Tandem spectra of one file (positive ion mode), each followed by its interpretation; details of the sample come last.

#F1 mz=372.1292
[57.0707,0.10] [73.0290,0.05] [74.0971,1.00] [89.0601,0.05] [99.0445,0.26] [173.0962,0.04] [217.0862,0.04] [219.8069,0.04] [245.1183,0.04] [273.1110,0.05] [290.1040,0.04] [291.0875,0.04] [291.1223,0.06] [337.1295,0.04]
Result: Ion formula probably C16H22NO9+. Elutes at 2.9 min.
Annotated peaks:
  57.0707 C4H9+
  73.0290 C3H5O2+
  89.0601 C4H9O2+
  99.0445 C5H7O2+

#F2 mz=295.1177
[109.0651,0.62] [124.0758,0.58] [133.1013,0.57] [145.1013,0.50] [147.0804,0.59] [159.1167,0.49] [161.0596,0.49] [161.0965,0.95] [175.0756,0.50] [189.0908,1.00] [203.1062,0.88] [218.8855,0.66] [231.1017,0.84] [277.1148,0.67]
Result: C15H19O6+; most likely C15H18O6 as [M+H]+. No structure assigned. Elutes at 2.9 min.
Annotated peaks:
  109.0651 C7H9O+
  133.1013 C10H13+
  145.1013 C11H13+
  147.0804 C10H11O+
  159.1167 C12H15+
  161.0596 C10H9O2+
  161.0965 C11H13O+
  175.0756 C11H11O2+
  189.0908 C12H13O2+
  231.1017 C14H15O3+ (CH2O2 + H2O lost)

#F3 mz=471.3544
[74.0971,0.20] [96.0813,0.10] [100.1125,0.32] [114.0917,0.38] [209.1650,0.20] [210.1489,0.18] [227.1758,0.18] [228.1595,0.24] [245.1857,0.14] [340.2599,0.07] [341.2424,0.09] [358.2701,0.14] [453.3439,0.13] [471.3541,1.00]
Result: C24H47N4O5+; most likely C24H46N4O5 as [M+H]+. No structure assigned. Likely class: Fatty Acyls. Elutes at 2.9 min.
Annotated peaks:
  74.0971 C4H12N+
  96.0813 C6H10N+
  100.1125 C6H14N+
  114.0917 C6H12NO+
  209.1650 C12H21N2O+
  210.1489 C12H20NO2+
  227.1758 C12H23N2O2+
  228.1595 C12H22NO3+
  245.1857 C12H25N2O3+
  340.2599 C18H34N3O3+
  358.2701 C18H36N3O4+
  453.3439 C24H45N4O4+ (H2O lost)
  471.3541 precursor

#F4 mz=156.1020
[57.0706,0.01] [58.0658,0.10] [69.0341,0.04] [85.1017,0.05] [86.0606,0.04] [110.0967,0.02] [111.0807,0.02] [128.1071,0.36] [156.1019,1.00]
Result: Ion formula C8H14NO2+; adduct and structure open. Elutes at 3.0 min.
Annotated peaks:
  58.0658 C3H8N+ (C5H6O2 lost)
  69.0341 C4H5O+ (C4H9NO lost)
  85.1017 C6H13+ (C2HNO2 lost)
  86.0606 C4H8NO+ (C4H6O lost)
  110.0967 C7H12N+ (CH2O2 lost)
  111.0807 C7H11O+ (CH3NO lost)
  128.1071 C7H14NO+ (CO lost)
  156.1019 precursor

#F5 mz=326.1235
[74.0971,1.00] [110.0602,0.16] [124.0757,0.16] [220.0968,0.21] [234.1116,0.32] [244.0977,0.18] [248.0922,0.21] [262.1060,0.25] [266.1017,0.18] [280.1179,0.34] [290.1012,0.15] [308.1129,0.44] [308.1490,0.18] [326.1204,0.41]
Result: C15H20NO7+; most likely C15H19NO7 as [M+H]+. No structure assigned. Elutes at 3.0 min.
Annotated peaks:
  74.0971 C4H12N+
  110.0602 C6H8NO+
  124.0757 C7H10NO+
  220.0968 C12H14NO3+
  244.0977 C14H14NO3+ (CH6O4 lost)
  248.0922 C13H14NO4+ (C2H6O3 lost)
  280.1179 C14H18NO5+ (CH2O2 lost)
  308.1129 C15H18NO6+ (H2O lost)

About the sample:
Source given for the study: environmental samples
MS platform: Q Exactive
Material: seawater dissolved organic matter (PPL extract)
Setting: shipboard incubation experiment
Method: LC-MS/MS positive mode, Q Exactive
Project: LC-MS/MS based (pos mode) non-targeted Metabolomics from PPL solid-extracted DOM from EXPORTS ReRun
